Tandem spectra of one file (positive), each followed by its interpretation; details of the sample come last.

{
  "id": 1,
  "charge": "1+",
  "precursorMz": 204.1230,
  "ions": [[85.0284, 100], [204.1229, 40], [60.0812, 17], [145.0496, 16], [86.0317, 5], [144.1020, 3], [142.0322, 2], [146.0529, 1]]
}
Main product ions: 145.0496 C6H9O4+, 144.1020 C7H14NO2+, 85.0284 C4H5O2+, 60.0812 C3H10N+. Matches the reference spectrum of Acetylcarnitine. Formula C9H18NO4, ion [M]+, structure CC(=O)OC(CC(=O)O)C[N+](C)(C)C. No standard was run, so an isomer is possible. Compound class: Fatty Acyls. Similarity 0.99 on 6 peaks. Eluted at 0.4 min.

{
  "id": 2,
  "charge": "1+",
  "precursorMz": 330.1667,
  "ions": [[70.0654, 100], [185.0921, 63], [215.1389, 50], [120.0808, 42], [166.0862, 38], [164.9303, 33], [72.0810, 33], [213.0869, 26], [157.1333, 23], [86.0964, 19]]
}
Main product ions: 215.1389 C10H19N2O3+, 185.0921 C8H13N2O3+, 70.0654 C4H8N+. Ion C14H24N3O6+, likely [M+H]+ of C14H23N3O6; structure open. Eluted at 0.6 min.
Chance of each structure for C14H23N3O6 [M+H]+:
- Asp-Pro-Val, CC(C)C(NC(=O)C1CCCN1C(=O)C(N)CC(=O)O)C(=O)O, p=0.26
- Pro-Asp-Val, CC(C)C(NC(=O)C(CC(=O)O)NC(=O)C1CCCN1)C(=O)O, p=0.06
- not listed, p=0.68

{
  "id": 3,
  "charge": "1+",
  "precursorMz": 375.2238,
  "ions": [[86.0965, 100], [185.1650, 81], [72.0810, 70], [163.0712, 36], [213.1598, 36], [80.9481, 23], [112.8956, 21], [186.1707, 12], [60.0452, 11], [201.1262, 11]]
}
Fragment formulas: 185.1650 C10H21N2O+, 163.0712 C5H11N2O4+, 86.0965 C5H12N+, 72.0810 C4H10N+. Ion C16H31N4O6+, likely [M+H]+ of C16H30N4O6; structure open. Likely class: Polypeptides. Eluted at 0.7 min.

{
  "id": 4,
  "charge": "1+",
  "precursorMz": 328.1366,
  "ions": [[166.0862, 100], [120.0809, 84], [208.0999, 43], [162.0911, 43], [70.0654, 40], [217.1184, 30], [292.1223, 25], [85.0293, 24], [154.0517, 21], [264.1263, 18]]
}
Fragments: 166.0862 C9H12NO2+, 162.0911 C10H12NO+, 120.0809 C8H10N+, 85.0293 C4H5O2+, 70.0654 C4H8N+. Ion C15H22NO7+, likely [M+H]+ of C15H21NO7; structure open. Eluted at 0.9 min.
Chance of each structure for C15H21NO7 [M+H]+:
- O=C(O)C(Cc1ccccc1)NC1OC(CO)C(O)C(O)C1O (in silico), p=0.18
- O=CC(NC(Cc1ccccc1)C(=O)O)C(O)C(O)C(O)CO, p=0.07
- not listed, p=0.75

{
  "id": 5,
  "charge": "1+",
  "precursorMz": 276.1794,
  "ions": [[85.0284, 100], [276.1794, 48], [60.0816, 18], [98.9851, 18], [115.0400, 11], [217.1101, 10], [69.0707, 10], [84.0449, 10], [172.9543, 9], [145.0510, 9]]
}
Peaks explained: 85.0284 C4H5O2+, 60.0816 C3H10N+. Lipid: CAR 6:0;O (C13H25NO5, [M+H]+). Eluted at 1.0 min.

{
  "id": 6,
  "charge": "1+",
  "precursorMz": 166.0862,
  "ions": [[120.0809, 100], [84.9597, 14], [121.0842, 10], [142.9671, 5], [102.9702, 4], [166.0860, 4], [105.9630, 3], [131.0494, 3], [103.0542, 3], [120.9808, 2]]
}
The ion is C9H12NO2+. Likely class: Carboxylic acids and derivatives. Eluted at 1.0 min.

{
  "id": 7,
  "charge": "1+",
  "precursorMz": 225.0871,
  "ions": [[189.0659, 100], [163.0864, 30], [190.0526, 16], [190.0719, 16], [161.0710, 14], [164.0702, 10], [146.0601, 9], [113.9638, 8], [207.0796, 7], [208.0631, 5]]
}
Fragments: 189.0659 C10H9N2O2+, 164.0702 C9H10NO2+, 163.0864 C9H11N2O+, 161.0710 C9H9N2O+, 146.0601 C9H8NO+. Ion C10H13N2O4+, likely [M+H]+ of C10H12N2O4; structure open. Eluted at 1.2 min.

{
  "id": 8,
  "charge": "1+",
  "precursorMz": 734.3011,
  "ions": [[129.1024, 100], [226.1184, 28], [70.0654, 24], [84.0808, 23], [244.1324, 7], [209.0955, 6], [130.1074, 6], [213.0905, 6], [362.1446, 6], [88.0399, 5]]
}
Assigned ions: 226.1184 C10H16N3O3+, 129.1024 C6H13N2O+, 70.0654 C4H8N+. The ion is C29H48N7O13S+. Likely class: Polypeptides. Eluted at 1.5 min.

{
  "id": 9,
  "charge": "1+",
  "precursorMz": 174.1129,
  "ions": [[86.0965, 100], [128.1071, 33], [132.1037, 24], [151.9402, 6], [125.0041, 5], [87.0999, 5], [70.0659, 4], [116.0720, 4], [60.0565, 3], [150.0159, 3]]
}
Fragments: 128.1071 C7H14NO+, 86.0965 C5H12N+. Ion C8H16NO3+, likely [M+H]+ of C8H15NO3; structure open. Eluted at 1.8 min.
Chance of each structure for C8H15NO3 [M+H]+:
- N-acetyl-l-leucine, CC(=O)NC(CC(C)C)C(=O)O, p=0.19
- N-Acetyl-allo-isoleucine, CCC(C)C(NC(C)=O)C(=O)O, p=0.12
- N-acetyl-d-norleucine, CCCCC(NC(C)=O)C(=O)O, p=0.10
- not listed, p=0.59

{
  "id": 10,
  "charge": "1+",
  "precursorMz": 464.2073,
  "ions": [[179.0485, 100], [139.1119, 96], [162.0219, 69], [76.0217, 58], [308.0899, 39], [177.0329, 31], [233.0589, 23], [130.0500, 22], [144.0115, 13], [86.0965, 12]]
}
Formula C19H33N3O8S, ion [M+H]+. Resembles 4-hydroxynonenal glutathione (CCCCCC(O)C(CC=O)SCC(NC(=O)CCC(N)C(=O)O)C(=O)NCC(=O)O) but not peak for peak; possibly an isomer. Eluted at 1.9 min.

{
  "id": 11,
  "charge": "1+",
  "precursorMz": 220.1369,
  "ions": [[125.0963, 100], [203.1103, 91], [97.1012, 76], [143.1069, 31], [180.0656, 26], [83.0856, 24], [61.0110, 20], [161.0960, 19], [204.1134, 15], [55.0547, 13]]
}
Assigned ions: 203.1103 C10H19O2S+, 125.0963 C8H13O+, 97.1012 C7H13+. The ion is C10H22NO2S+. Eluted at 2.1 min.

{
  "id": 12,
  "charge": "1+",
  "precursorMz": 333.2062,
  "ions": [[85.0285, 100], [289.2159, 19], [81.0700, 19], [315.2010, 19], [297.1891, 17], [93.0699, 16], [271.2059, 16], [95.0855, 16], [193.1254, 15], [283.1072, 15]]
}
Peaks explained: 289.2159 C19H29O2+, 85.0285 C4H5O2+. The ion is C20H29O4+. Eluted at 2.4 min.

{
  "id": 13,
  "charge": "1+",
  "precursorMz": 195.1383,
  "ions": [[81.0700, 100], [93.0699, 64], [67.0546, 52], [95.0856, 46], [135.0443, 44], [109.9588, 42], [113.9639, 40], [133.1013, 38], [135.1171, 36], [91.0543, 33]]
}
Fragments: 93.0699 C7H9+, 81.0700 C6H9+. The ion is C12H19O2+. Eluted at 2.6 min.

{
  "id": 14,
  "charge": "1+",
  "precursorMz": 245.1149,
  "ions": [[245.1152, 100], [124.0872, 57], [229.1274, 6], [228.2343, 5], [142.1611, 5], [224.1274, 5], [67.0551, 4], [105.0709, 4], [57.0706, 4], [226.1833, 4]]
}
The ion is C13H18NaO3+. Another ion of the same compound would help confirm this. Eluted at 2.6 min.

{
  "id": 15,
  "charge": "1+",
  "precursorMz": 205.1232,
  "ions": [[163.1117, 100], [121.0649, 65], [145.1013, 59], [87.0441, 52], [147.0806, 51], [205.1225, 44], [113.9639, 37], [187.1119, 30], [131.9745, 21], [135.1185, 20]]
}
Main product ions: 163.1117 C11H15O+, 121.0649 C8H9O+. The ion is C13H17O2+. Eluted at 2.6 min.

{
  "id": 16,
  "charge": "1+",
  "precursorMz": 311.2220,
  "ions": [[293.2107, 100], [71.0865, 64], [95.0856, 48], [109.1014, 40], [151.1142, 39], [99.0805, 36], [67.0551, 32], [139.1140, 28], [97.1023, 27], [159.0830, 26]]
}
The ion is C18H31O4+. Eluted at 2.7 min.

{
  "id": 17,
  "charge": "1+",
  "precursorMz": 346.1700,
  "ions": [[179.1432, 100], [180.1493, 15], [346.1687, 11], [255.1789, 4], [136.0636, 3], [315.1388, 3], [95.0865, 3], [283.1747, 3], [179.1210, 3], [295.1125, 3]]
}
Unknown. Eluted at 2.8 min.

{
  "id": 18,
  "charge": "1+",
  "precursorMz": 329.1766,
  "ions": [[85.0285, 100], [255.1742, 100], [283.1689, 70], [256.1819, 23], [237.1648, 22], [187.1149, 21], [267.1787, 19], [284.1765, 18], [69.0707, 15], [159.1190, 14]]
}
Assigned ions: 283.1689 C19H23O2+, 255.1742 C18H23O+, 237.1648 C18H21+, 85.0285 C4H5O2+, 69.0707 C5H9+. The ion is C20H25O4+. Eluted at 2.8 min.

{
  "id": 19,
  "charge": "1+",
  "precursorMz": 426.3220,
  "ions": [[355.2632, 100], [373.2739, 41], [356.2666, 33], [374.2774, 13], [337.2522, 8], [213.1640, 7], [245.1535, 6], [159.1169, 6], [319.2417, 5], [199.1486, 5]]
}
Peaks explained: 373.2739 C24H37O3+, 355.2632 C24H35O2+. [M+NH4]+ of cholic acid (C24H40O5); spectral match. CC(CCC(=O)O)C1CCC2C3C(O)CC4CC(O)CCC4(C)C3CC(O)C12C. Eluted at 2.8 min.

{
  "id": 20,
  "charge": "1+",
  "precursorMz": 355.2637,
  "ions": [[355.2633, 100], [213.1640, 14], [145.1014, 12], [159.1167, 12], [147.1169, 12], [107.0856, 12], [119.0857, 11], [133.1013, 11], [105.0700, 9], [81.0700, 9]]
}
Fragment formulas: 213.1640 C16H21+, 159.1167 C12H15+, 147.1169 C11H15+, 145.1014 C11H13+, 119.0857 C9H11+, 107.0856 C8H11+. The ion is C24H35O2+. Eluted at 2.8 min.

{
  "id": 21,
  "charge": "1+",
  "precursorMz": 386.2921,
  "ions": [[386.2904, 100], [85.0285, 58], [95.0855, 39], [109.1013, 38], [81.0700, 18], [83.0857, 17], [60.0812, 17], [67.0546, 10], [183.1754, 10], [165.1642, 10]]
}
CAR 14:1;O, C21H39NO5, [M+H]+; acylcarnitine by its class-specific fragments. Only the carbons, unsaturation and extra oxygens of the chain are known. Eluted at 2.8 min.

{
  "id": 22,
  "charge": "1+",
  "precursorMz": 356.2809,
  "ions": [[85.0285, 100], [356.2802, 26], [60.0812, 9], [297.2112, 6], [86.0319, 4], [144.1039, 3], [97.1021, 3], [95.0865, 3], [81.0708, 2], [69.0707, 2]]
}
Main product ions: 85.0285 C4H5O2+, 60.0812 C3H10N+. The ion is C20H38NO4+. Eluted at 2.9 min.

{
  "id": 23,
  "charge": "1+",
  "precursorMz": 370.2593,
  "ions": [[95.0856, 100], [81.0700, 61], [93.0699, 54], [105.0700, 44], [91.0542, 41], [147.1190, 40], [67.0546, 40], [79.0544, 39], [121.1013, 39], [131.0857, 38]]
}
Assigned ions: 105.0700 C8H9+, 95.0856 C7H11+, 93.0699 C7H9+, 81.0700 C6H9+. Ion C20H36NO5+, likely [M+NH4]+ of C20H32O5; structure open. Eluted at 3.0 min.
Chance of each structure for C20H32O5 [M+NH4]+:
- PGI2, CCCCCC(O)C=CC1C(O)CC2OC(=CCCCC(=O)O)CC21, p=0.11
- Thromboxane A2, CCCCCC(O)C=CC1OC2CC(O2)C1CC=CCCCC(=O)O, p=0.07
- not listed, p=0.82

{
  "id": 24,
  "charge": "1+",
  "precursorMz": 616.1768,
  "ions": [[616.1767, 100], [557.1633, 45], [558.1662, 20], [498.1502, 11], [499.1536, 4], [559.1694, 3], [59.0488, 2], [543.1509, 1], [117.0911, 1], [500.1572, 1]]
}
Unassigned. Eluted at 3.0 min.

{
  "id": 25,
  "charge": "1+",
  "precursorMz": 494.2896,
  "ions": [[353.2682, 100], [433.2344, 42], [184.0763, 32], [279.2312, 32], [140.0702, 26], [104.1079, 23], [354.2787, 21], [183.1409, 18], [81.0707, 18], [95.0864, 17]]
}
Assigned ions: 433.2344 C21H38O7P+, 353.2682 C21H37O4+, 279.2312 C18H31O2+, 184.0763 C12H10NO+. The ion is C23H45NO8P+. Eluted at 3.0 min.

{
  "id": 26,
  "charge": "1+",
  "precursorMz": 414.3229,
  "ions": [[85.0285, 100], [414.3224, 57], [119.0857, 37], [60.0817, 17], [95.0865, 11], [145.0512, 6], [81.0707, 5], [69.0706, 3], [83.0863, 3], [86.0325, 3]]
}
Peaks explained: 119.0857 C9H11+, 85.0285 C4H5O2+. CAR 16:1;O, C23H43NO5, [M+H]+; acylcarnitine by its class-specific fragments. Eluted at 3.1 min.

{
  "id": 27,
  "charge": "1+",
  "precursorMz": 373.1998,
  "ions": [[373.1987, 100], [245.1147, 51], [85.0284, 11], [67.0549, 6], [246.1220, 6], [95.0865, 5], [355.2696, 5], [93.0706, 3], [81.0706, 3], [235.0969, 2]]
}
The ion is C20H30NaO5+. Another ion of the same compound would help confirm this. Eluted at 3.1 min.

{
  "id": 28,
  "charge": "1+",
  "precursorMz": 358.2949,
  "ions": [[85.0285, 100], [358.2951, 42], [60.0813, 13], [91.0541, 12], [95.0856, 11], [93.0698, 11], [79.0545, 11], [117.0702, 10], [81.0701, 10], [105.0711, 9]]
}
Assigned ions: 95.0856 C7H11+, 93.0698 C7H9+, 91.0541 C7H7+, 85.0285 C4H5O2+, 79.0545 C6H7+, 60.0813 C3H10N+. The ion is C20H40NO4+. Likely class: Fatty Acyls. Eluted at 3.2 min.

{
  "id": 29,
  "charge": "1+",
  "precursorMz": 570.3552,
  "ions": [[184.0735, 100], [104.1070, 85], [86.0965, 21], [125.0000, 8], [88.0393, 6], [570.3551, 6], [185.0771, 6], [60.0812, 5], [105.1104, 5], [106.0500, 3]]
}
Main product ions: 184.0735 C5H15NO4P+, 125.0000 C2H6O4P+, 104.1070 C5H14NO+, 86.0965 C5H12N+. Ion C30H53NO7P+, likely [M+H]+ of C30H52NO7P; structure open. Likely class: Glycerophospholipids. Eluted at 3.6 min.

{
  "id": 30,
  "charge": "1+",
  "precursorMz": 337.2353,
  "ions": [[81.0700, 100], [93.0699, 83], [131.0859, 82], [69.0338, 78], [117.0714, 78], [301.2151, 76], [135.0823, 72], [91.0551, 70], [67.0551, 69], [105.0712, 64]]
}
Fragment formulas: 93.0699 C7H9+, 81.0700 C6H9+. Tentative composition C20H33O4+. Eluted at 3.6 min.

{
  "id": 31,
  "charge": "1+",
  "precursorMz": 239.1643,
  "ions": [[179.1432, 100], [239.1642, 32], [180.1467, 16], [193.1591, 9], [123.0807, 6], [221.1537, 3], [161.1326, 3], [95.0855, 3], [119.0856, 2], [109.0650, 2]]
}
Peaks explained: 193.1591 C13H21O+, 179.1432 C12H19O+. The ion is C14H23O3+. Eluted at 3.8 min.

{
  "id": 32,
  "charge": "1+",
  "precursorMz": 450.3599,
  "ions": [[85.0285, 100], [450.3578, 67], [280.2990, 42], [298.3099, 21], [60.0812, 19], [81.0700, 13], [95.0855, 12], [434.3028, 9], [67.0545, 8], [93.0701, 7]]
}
Fragment formulas: 298.3099 C19H40NO+, 280.2990 C19H38N+, 95.0855 C7H11+, 85.0285 C4H5O2+, 81.0700 C6H9+, 60.0812 C3H10N+. The ion is C27H48NO4+. Likely class: Fatty Acyls. Eluted at 4.0 min.

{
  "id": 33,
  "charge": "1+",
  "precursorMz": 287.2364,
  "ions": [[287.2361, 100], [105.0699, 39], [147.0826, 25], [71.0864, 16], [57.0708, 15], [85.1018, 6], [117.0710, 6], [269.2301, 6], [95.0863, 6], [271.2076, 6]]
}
Peaks explained: 105.0699 C8H9+, 71.0864 C5H11+, 57.0708 C4H9+. The ion is C20H31O+. Eluted at 4.3 min.
Chance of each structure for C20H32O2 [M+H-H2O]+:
- 4-(4-decylphenyl)butanoic acid, CCCCCCCCCCc1ccc(CCCC(=O)O)cc1, p=0.11
- not listed, p=0.89

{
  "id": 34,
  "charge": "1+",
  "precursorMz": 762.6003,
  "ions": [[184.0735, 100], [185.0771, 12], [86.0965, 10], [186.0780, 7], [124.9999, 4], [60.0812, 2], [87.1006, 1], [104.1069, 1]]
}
PC 34:0, C42H84NO8P, [M+H]+; phosphatidylcholine by its class-specific fragments. Only the total of carbons and double bonds is known. Eluted at 4.4 min.

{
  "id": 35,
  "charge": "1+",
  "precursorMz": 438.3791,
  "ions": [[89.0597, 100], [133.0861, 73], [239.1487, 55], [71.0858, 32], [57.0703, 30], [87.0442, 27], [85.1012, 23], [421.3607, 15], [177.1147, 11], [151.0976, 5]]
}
Assigned ions: 239.1487 C10H23O6+, 71.0858 C5H11+. Ion C23H52NO6+, likely [M+NH4]+ of C23H48O6; structure open. Likely class: Organooxygen compounds. Eluted at 4.6 min.
Chance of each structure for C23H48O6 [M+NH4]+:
- 2-[2-[2-[2-(2-tridecoxyethoxy)ethoxy]ethoxy]ethoxy]ethanol, CCCCCCCCCCCCCOCCOCCOCCOCCOCCO, p=0.30
- not listed, p=0.70

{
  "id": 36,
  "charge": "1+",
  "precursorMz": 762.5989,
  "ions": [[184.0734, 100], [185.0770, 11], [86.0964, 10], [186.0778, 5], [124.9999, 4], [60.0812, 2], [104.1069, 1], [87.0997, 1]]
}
Fragments are those of a phosphatidylcholine. Mass fits PC 34:0, C42H84NO8P, as [M+H]+. Eluted at 4.8 min.

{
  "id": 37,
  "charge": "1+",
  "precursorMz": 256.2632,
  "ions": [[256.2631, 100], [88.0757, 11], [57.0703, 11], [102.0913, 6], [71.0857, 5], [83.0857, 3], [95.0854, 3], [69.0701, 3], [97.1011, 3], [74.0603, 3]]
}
Peaks explained: 102.0913 C5H12NO+, 88.0757 C4H10NO+, 57.0703 C4H9+. Level 3: C16H33NO | [M+H]+ | Palmitamide or isomer | CCCCCCCCCCCCCCCC(N)=O Chain isomers are possible. (Lipids and lipid-like molecules > Fatty Acyls). Eluted at 5.0 min.

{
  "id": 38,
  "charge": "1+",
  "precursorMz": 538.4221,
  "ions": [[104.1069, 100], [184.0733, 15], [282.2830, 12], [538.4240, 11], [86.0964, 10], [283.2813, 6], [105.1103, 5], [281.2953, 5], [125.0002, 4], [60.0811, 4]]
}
Peaks explained: 184.0733 C5H15NO4P+, 104.1069 C5H14NO+. The ion is C28H61NO6P+. Likely class: Glycerophospholipids. Eluted at 5.2 min.

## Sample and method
Species: Mus musculus
Acquired on: Q-Exactive
Study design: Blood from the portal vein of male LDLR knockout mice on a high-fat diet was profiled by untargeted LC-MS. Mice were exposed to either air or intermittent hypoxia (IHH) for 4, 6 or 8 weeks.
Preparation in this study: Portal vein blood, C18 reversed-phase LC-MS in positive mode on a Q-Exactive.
Sample: latitude and longitude as deposited: 32.84 N, 117.26 W; genotype: LDLR knockout; medium: high-fat diet; material: portal vein blood; time: 4 weeks; method: C18 reversed-phase, positive mode, Q-Exactive; treatment: intermittent hypoxia (IHH)
Study: Mouse Blood Metabolites
